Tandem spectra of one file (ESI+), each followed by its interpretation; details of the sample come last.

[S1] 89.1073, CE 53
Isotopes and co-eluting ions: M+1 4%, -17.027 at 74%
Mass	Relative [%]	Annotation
72.081	100	C4H10N+
-> C4H12N2, seen as [M+H]+; assigned to Putrescine, NCCCCN. Class: Organonitrogen compounds. Estimated probability 0.91. RT = 22.0 min.
Ranked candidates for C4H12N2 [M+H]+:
Putrescine, NCCCCN: 0.91
not listed: 0.09

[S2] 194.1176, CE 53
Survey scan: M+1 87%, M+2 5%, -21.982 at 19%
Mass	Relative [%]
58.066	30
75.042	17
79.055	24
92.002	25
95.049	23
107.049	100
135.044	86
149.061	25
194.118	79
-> Not annotated. RT = 22.8 min

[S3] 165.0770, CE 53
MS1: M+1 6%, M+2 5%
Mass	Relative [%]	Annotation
61.089	6
69.045	6	C3H5N2+
77.091	10
108.055	12	C5H6N3+
124.051	7	C5H6N3O+
165.077	100	precursor
-> The ion is C7H9N4O+. Estimated probability 0.96. RT = 22.9 min

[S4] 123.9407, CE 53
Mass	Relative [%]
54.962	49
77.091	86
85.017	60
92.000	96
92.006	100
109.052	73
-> Unassigned. RT = 25.5 min

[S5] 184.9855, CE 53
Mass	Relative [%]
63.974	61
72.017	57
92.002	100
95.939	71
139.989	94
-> Not annotated. RT = 26.6 min

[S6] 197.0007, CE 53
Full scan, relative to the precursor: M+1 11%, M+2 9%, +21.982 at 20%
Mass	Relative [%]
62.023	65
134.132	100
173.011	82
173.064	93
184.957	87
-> Not annotated. RT = 27.0 min

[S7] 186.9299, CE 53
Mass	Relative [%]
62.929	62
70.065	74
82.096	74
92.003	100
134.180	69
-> Unassigned. RT = 28.6 min

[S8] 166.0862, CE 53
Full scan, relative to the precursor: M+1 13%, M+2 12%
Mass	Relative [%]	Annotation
63.069	10
103.054	28	C8H7+
111.079	8
120.081	100	C8H10N+
-> C9H12NO2+; most likely C9H11NO2 as [M+H]+. No structure assigned. Estimated probability 0.93. RT = 28.9 min.
Ranked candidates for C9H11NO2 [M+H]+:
Phenylalanine, NC(Cc1ccccc1)C(=O)O: 0.34
Atrolactamide, CC(O)(C(N)=O)c1ccccc1: 0.06
not listed: 0.60

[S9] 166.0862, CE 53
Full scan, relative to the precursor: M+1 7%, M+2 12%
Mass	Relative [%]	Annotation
59.002	7
92.003	13
103.055	36	C8H7+
120.081	100	C8H10N+
-> C9H12NO2+; most likely C9H11NO2 as [M+H]+. No structure assigned. Estimated probability 0.93. RT = 29.3 min.
Ranked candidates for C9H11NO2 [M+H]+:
Phenylalanine, NC(Cc1ccccc1)C(=O)O: 0.34
Atrolactamide, CC(O)(C(N)=O)c1ccccc1: 0.04
not listed: 0.62

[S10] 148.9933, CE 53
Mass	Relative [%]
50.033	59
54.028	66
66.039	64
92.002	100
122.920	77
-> No annotation. RT = 30.6 min

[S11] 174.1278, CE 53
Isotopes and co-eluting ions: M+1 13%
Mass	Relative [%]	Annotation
87.100	17
91.054	16	C7H7+
132.081	22	C9H10N+
144.081	27	C10H10N+
147.068	16
174.128	100	precursor
-> The ion is C12H16N+. Estimated probability 1.00. RT = 32.4 min.
Ranked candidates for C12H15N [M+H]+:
2,2,4-Trimethyl-1,2-dihydroquinoline, CC1=CC(C)(C)Nc2ccccc21: 0.34
1-phenyl-N-prop-1-enylpropan-1-imine, CC=CN=C(CC)c1ccccc1: 0.04
not listed: 0.62

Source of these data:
MS platform: Thermo Q Exactive Orbitrap
Preparation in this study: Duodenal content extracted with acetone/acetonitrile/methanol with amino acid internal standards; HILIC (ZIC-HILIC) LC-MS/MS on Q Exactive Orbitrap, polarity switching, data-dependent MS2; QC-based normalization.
Run type: pooled QC
Run details: treatment group: Quality Control; sample source: Quality Control; chromatography: HILIC; Merck SeQuant ZIC-HILIC (150 x 2.1 mm, 5 µm); material: Duodenum
Study: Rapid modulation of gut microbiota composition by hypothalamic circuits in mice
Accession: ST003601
